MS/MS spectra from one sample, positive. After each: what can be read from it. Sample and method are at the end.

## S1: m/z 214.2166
small peaks (<10%) at m/z 79.0545 [C6H7+]; 83.0857 [C6H11+]; 85.1012 [C6H13+]; 88.0760; 93.0699 [C7H9+]; 94.0651; 97.1013 [C7H13+]; 100.1120 [C6H14N+]; 111.1167 [C8H15+]; 123.1168; 137.1324 [C10H17+]; 161.1325; 169.1700; 196.2062 [C13H26N+]; 197.1173.
mid-size peaks (10-50%) at m/z 81.0701 [C6H9+]; 95.0856 [C7H11+]; 109.1013 [C8H13+].
big peaks (>50%) at m/z 214.2167 [C13H28NO+ (precursor)].
Best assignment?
C13H28NO+; most likely C13H27NO as [M+H]+. No structure assigned. (p = 0.98). RT = 8.2 min.
Candidates for C13H27NO [M+H]+, with the chance of each: 23% 2-aminotridec-4-en-1-ol, CCCCCCCCC=CCC(N)CO | 13% 13-aminotridecan-2-one, CC(=O)CCCCCCCCCCCN | 8% 11-(oxiran-2-yl)undecan-1-amine, NCCCCCCCCCCCC1CO1 | 56% not listed

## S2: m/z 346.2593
mid-size peaks (10-50%) at m/z 79.0545 [C6H7+]; 81.0702 [C6H9+]; 93.0700 [C7H9+]; 95.0856 [C7H11+]; 97.0648 [C6H9O+]; 105.0700 [C8H9+]; 119.0856 [C9H11+]; 125.0963 [C8H13O+]; 127.1117 [C8H15O+]; 129.0701 [C10H9+]; 131.0856 [C10H11+]; 145.1012 [C11H13+]; 147.1171 [C11H15+]; 149.0964 [C10H13O+]; 151.0755 [C9H11O2+]; 159.1169 [C12H15+]; 161.0963 [C11H13O+]; 167.1072 [C10H15O2+]; 185.1173 [C10H17O3+]; 187.1117 [C13H15O+]; 187.1486 [C14H19+]; 211.1483; 229.1591 [C16H21O+]; 247.1699 [C16H23O2+]; 261.1849 [C17H25O2+]; 279.1954 [C17H27O3+]; 311.1642; 329.1747.
big peaks (>50%) at m/z 91.0543 [C7H7+]; 107.0856 [C8H11+]; 123.0805 [C8H11O+]; 133.1013 [C10H13+]; 135.0806 [C9H11O+]; 153.0912 [C9H13O2+]; 157.1014 [C12H13+]; 175.1119 [C12H15O+].
Annotation?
C18H36NO5+; most likely C18H32O5 as [M+NH4]+. No structure assigned. (p = 0.99). RT = 8.3 min

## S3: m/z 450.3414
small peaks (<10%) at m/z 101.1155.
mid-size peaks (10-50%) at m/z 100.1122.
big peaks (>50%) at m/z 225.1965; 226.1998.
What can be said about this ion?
Not annotated. RT = 8.4 min

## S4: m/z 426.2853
mid-size peaks (10-50%) at m/z 81.0702 [C6H9+]; 89.0599; 91.0543 [C7H7+]; 93.0700 [C7H9+]; 95.0858 [C7H11+]; 97.0648 [C6H9O+]; 105.0700 [C8H9+]; 107.0856 [C8H11+]; 109.0649 [C7H9O+]; 117.0700 [C9H9+]; 119.0856 [C9H11+]; 121.1013 [C9H13+]; 129.0701 [C10H9+]; 131.0857 [C10H11+]; 133.0858; 133.1012 [C10H13+]; 135.0805 [C9H11O+]; 143.0858 [C11H11+]; 145.1014 [C11H13+]; 147.0806 [C10H11O+]; 149.0963 [C10H13O+]; 157.1013 [C12H13+]; 159.1170 [C12H15+]; 169.1013 [C13H13+]; 183.1170 [C14H15+]; 185.0964 [C13H13O+]; 185.1325 [C14H17+]; 229.1227 [C15H17O2+]; 331.1541; 359.1853; 373.2379 [C23H33O4+]; 377.1558; 391.1717.
big peaks (>50%) at m/z 139.1119 [C9H15O+]; 171.1382 [C10H19O2+]; 187.1119 [C13H15O+].
What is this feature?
Best ion formula, uncertain: C23H40NO6+. (p = 0.84). RT = 8.5 min

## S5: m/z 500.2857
small peaks (<10%) at m/z 135.0806 [C9H11O+]; 135.1167 [C10H15+]; 147.0803 [C10H11O+]; 147.1167 [C11H15+]; 161.0960; 173.1327 [C13H17+]; 201.1275 [C14H17O+].
mid-size peaks (10-50%) at m/z 79.0545 [C6H7+]; 81.0701 [C6H9+]; 91.0543 [C7H7+]; 93.0700 [C7H9+]; 95.0856; 105.0700 [C8H9+]; 107.0856 [C8H11+]; 117.0700 [C9H9+]; 119.0856 [C9H11+]; 121.1013 [C9H13+]; 129.0699 [C10H9+]; 133.1013 [C10H13+]; 141.0699 [C11H9+]; 143.0857 [C11H11+]; 149.0963; 155.0856 [C12H11+]; 157.1012 [C12H13+]; 159.1171 [C12H15+]; 169.1013; 173.0961 [C12H13O+]; 183.1170 [C14H15+]; 185.1326 [C14H17+]; 187.1120; 187.1482 [C14H19+]; 201.1640 [C15H21+]; 211.1483 [C16H19+]; 229.1588 [C16H21O+].
big peaks (>50%) at m/z 131.0857 [C10H11+]; 145.1013 [C11H13+].
Identity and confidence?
Level 3: related to the [M+NH4]+ ion of a known compound, C=CC1(C)CC(OC(=O)C(=CCOC(C)=O)CO)C(C(=C)C(=O)OC)C(O)C1C(=C)CO, with +C2H6 (+30.0470 Da). Likely C25H38O9, observed as [M+NH4]+. The formula is firmer than the structure. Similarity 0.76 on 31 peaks. RT = 8.6 min

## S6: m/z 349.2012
mid-size peaks (10-50%) at m/z 79.0544 [C6H7+]; 81.0701 [C6H9+]; 91.0543 [C7H7+]; 93.0700 [C7H9+]; 95.0856 [C7H11+]; 105.0700 [C8H9+]; 107.0856 [C8H11+]; 109.0648 [C7H9O+]; 117.0700 [C9H9+]; 121.1013 [C9H13+]; 129.0700 [C10H9+]; 131.0856 [C10H11+]; 133.1013 [C10H13+]; 135.0805 [C9H11O+]; 143.0856 [C11H11+]; 147.0803 [C10H11O+]; 147.1171 [C11H15+]; 149.0962 [C10H13O+]; 157.1013 [C12H13+]; 159.1169 [C12H15+]; 161.0962 [C11H13O+]; 169.1012 [C13H13+]; 171.1169 [C13H15+]; 173.1327 [C13H17+]; 183.1171 [C14H15+]; 185.1326; 187.1120 [C13H15O+]; 197.1326 [C15H17+]; 229.1234 [C15H17O2+]; 271.1694; 313.1801; 331.1905.
big peaks (>50%) at m/z 97.0649 [C6H9O+]; 119.0857 [C9H11+]; 145.1014 [C11H13+]; 349.2007 [C20H29O5+ (precursor)].
Identity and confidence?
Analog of 3-HYDROXY-4-(SUCCIN-2-YL)-CARYOLANE delta-LACTONE (CC12CCC3C(CC3(C)C)C3(C1)OC(=O)CC(C(=O)O)C3CC2); mass difference +27.9949, +CO. Ion C20H29O5+, neutral C20H28O5. The formula is firmer than the structure. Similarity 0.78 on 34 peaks. RT = 8.7 min

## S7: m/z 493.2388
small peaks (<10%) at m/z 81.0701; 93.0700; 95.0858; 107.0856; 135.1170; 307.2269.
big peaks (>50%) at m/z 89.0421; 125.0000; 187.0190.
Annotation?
Unknown. RT = 8.8 min

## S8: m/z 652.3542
small peaks (<10%) at m/z 95.0856; 104.1071; 147.0654; 184.0735; 559.2753 [C27H43O12+]; 617.3187 [C30H49O13+].
mid-size peaks (10-50%) at m/z 83.0493 [C5H7O+]; 101.0598 [C5H9O2+]; 129.0547 [C6H9O3+]; 169.0862 [C9H13O3+]; 227.1280 [C12H19O4+]; 373.1864 [C18H29O8+]; 431.2281 [C21H35O9+].
big peaks (>50%) at m/z 111.0442 [C6H7O2+]; 187.0967 [C9H15O4+]; 245.1386 [C12H21O5+].
Best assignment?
C30H54NO14+; most likely C30H50O14 as [M+NH4]+. No structure assigned. (p = 0.92). RT = 8.9 min

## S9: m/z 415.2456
small peaks (<10%) at m/z 79.0545; 93.0701; 95.0854; 105.0699; 107.0855; 109.0649; 109.1013; 119.0855; 121.0648; 121.1017; 133.1013; 135.0805; 145.1014; 149.0964; 155.0104 [C3H8O5P+]; 157.1012; 159.1167; 161.0961; 163.1118; 225.0893 [C8H18O5P+]; 383.1843.
mid-size peaks (10-50%) at m/z 81.0701 [C6H9+]; 83.0858 [C6H11+]; 101.0962 [C6H13O+]; 124.9999 [C2H6O4P+]; 197.0575 [C6H14O5P+]; 297.1465 [C12H26O6P+]; 299.1618 [C12H28O6P+]; 315.1570 [C12H28O7P+]; 343.1886 [C14H32O7P+]; 397.2415; 415.2477 [C18H40O8P+ (precursor)].
big peaks (>50%) at m/z 98.9843 [H4O4P+]; 143.0106 [C2H8O5P+]; 199.0732 [C6H16O5P+]; 243.0995 [C8H20O6P+].
Annotation?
C18H39O8P, [M+H]+: CCCCOCCOP(=O)(OCCOCCCC)OCCOCCC(C)O or an isomer (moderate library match). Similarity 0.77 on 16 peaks. RT = 8.9 min

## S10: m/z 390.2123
small peaks (<10%) at m/z 147.0652; 245.1382 [C12H21O5+].
mid-size peaks (10-50%) at m/z 83.0493 [C5H7O+]; 101.0598 [C5H9O2+]; 111.0442 [C6H7O2+]; 129.0547 [C6H9O3+]; 169.0861 [C9H13O3+]; 227.1277 [C12H19O4+].
big peaks (>50%) at m/z 187.0966 [C9H15O4+]; 373.1861 [C18H29O8+].
Identity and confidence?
Ion formula C18H32NO8+; adduct and structure open. Likely class: Carboxylic acids and derivatives. (p = 1.00). RT = 8.9 min

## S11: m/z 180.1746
small peaks (<10%) at m/z 79.0546 [C6H7+]; 81.0700 [C6H9+]; 82.0653 [C5H8N+]; 83.0857 [C6H11+]; 84.0809 [C5H10N+]; 86.0962 [C5H12N+]; 93.0700 [C7H9+]; 95.0856 [C7H11+]; 96.0807 [C6H10N+]; 97.1010 [C7H13+]; 98.0962 [C6H12N+]; 103.0132; 107.0854 [C8H11+]; 108.0803 [C7H10N+]; 109.1008 [C8H13+]; 110.0964 [C7H12N+]; 112.0504; 120.0810; 121.1014 [C9H13+]; 124.1120 [C8H14N+]; 134.1054; 135.1168 [C10H15+]; 138.1280 [C9H16N+]; 162.0904; 163.1485 [C12H19+]; 165.0913; 174.9410.
big peaks (>50%) at m/z 180.1748 [C12H22N+ (precursor)].
Which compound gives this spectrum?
Ion formula C12H22N+; adduct and structure open. Possibly formed in the source. (p = 1.00). RT = 9.0 min

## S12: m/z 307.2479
mid-size peaks (10-50%) at m/z 81.0700 [C6H9+]; 93.0700 [C7H9+]; 95.0856 [C7H11+]; 105.0700 [C8H9+]; 107.0855 [C8H11+]; 109.0650 [C7H9O+]; 109.1014 [C8H13+]; 119.0856 [C9H11+]; 131.0855 [C10H11+]; 133.1013 [C10H13+]; 145.1013 [C11H13+]; 149.0962 [C10H13O+]; 157.1014; 159.1171 [C12H15+]; 161.0966; 171.1170; 173.0965; 173.1323; 183.1168; 187.1119; 191.1071; 201.1275; 215.1067; 229.1579; 243.1731; 261.1854; 271.1692; 275.1279; 275.1594; 289.1438.
big peaks (>50%) at m/z 115.1118 [C7H15O+]; 117.0910 [C6H13O2+]; 173.1538 [C10H21O2+]; 229.1227; 247.1328; 289.1798.
Identity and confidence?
C16H35O5+; most likely C16H34O5 as [M+H]+. No structure assigned. (p = 0.96). RT = 9.0 min.
Candidates for C16H34O5 [M+H]+, with the chance of each: 9% CCCCOCC(C)OCC(C)OCC(C)OCC(C)O | 4% 2-[2-[2-(2-butoxypropoxy)propoxy]propoxy]propan-1-ol, CCCCOC(C)COC(C)COC(C)COC(C)CO | 87% not listed

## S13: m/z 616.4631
small peaks (<10%) at m/z 79.0545 [C6H7+]; 81.0700 [C6H9+]; 83.0857 [C6H11+]; 86.0966; 87.0443 [C4H7O2+]; 91.0543 [C7H7+]; 93.0700 [C7H9+]; 95.0493; 97.0649 [C6H9O+]; 99.0439; 99.0804 [C6H11O+]; 101.0962 [C6H13O+]; 105.0698 [C8H9+]; 107.0859 [C8H11+]; 109.0647 [C7H9O+]; 119.0856 [C9H11+]; 133.1016; 135.0807 [C9H11O+]; 145.1013 [C11H13+]; 159.1171 [C12H15+]; 161.0814 [C7H13O4+]; 291.2170 [C15H31O5+]; 536.3586.
mid-size peaks (10-50%) at m/z 89.0598 [C4H9O2+]; 97.1013 [C7H13+]; 104.1071; 115.0755 [C6H11O2+]; 117.0547 [C5H9O3+]; 125.0961 [C8H13O+]; 133.0864 [C6H13O3+]; 157.1226 [C9H17O2+]; 169.1227 [C10H17O2+]; 175.1330 [C9H19O3+]; 184.0736 [C9H12O4+•]; 233.1750 [C12H25O4+].
big peaks (>50%) at m/z 117.0911 [C6H13O2+].
What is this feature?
Ion formula C30H66NO11+; adduct and structure open. (p = 0.91). RT = 9.0 min

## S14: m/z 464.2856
small peaks (<10%) at m/z 79.0546 [C6H7+]; 81.0702 [C6H9+]; 83.0858 [C6H11+]; 93.0700 [C7H9+]; 95.0857 [C7H11+]; 99.0440; 105.0700 [C8H9+]; 109.0648 [C7H9O+]; 109.1011 [C8H13+]; 111.0804 [C7H11O+]; 119.0855 [C9H11+]; 121.1013 [C9H13+]; 133.1013 [C10H13+]; 145.1015 [C11H13+]; 147.0809 [C10H11O+]; 147.1169 [C11H15+]; 157.1017 [C12H13+]; 159.1172 [C12H15+]; 171.1166 [C13H15+]; 183.1169; 369.2065; 383.2220; 411.2140; 447.2482.
mid-size peaks (10-50%) at m/z 97.1013 [C7H13+]; 107.0856 [C8H11+]; 135.0804 [C9H11O+]; 153.0912 [C9H13O2+]; 171.1021 [C9H15O3+]; 189.1123 [C9H17O4+]; 203.1275 [C10H19O4+]; 429.2495 [C22H37O8+].
big peaks (>50%) at m/z 125.0962 [C8H13O+]; 227.1279 [C12H19O4+]; 245.1385 [C12H21O5+]; 259.1543 [C13H23O5+].
Which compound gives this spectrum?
C22H42NO9+; most likely C22H38O9 as [M+NH4]+. No structure assigned. (p = 0.98). RT = 9.1 min.
Candidates for C22H38O9 [M+NH4]+, with the chance of each: 5% COC(=O)CCCCCCCC(=O)OCC(O)COC(=O)CCCCCCCC(=O)O (in silico) | 4% COC(=O)CCCCCCCC(=O)OC(CO)COC(=O)CCCCCCCC(=O)O (in silico) | 4% COC(=O)CCCCCCCC(=O)OCC(CO)OC(=O)CCCCCCCC(=O)O (in silico) | 87% not listed

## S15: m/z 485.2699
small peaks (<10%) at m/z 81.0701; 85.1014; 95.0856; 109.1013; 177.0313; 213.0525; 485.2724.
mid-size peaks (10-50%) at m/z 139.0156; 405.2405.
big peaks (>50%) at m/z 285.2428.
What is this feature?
Not annotated. RT = 9.5 min

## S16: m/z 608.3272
small peaks (<10%) at m/z 83.0493 [C5H7O+]; 86.0966; 93.0698; 95.0855; 97.0650; 101.0599 [C5H9O2+]; 115.0754 [C6H11O2+]; 161.0810 [C7H13O4+]; 236.1495; 431.2279 [C21H35O9+]; 573.2931.
mid-size peaks (10-50%) at m/z 104.1071; 129.0547 [C6H9O3+]; 143.0705 [C7H11O3+]; 169.0863 [C9H13O3+]; 184.0735 [C9H12O4+•]; 187.0967 [C9H15O4+]; 227.1277 [C12H19O4+]; 245.1386 [C12H21O5+]; 373.1863 [C18H29O8+]; 387.2018 [C19H31O8+]; 492.3322.
big peaks (>50%) at m/z 111.0442 [C6H7O2+]; 201.1122 [C10H17O4+].
What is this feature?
C28H50NO13+; most likely C28H46O13 as [M+NH4]+. No structure assigned. (p = 0.97). RT = 9.5 min

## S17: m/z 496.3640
small peaks (<10%) at m/z 79.0545; 81.0702 [C6H9+]; 87.0998; 89.0597; 93.0700 [C7H9+]; 95.0856 [C7H11+]; 100.1122 [C6H14N+]; 107.0855 [C8H11+]; 109.1012; 121.1013 [C9H13+]; 125.0000; 144.1021 [C7H14NO2+]; 162.1128 [C7H16NO3+]; 307.2274 [C19H31O3+].
mid-size peaks (10-50%) at m/z 86.0967; 185.0771; 186.0780; 236.1496 [C10H22NO5+].
big peaks (>50%) at m/z 184.0736; 496.3643 [C28H50NO6+ (precursor)].
Best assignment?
Level 3: LDGTS 18:3 | C28H49NO6 | [M+H]+. RT = 9.6 min

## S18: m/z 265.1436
small peaks (<10%) at m/z 115.0755; 121.0284 [C7H5O2+]; 143.0705; 233.1548.
big peaks (>50%) at m/z 149.0599 [C9H9O2+]; 205.1225 [C13H17O2+]; 233.1175 [C14H17O3+].
Identity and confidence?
Ion formula C15H21O4+; adduct and structure open. (p = 1.00). RT = 9.6 min

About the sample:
Source given for the study: Ocean Environmental Samples
Mass spectrometer: Q Exactive
Method: Q Exactive
Project: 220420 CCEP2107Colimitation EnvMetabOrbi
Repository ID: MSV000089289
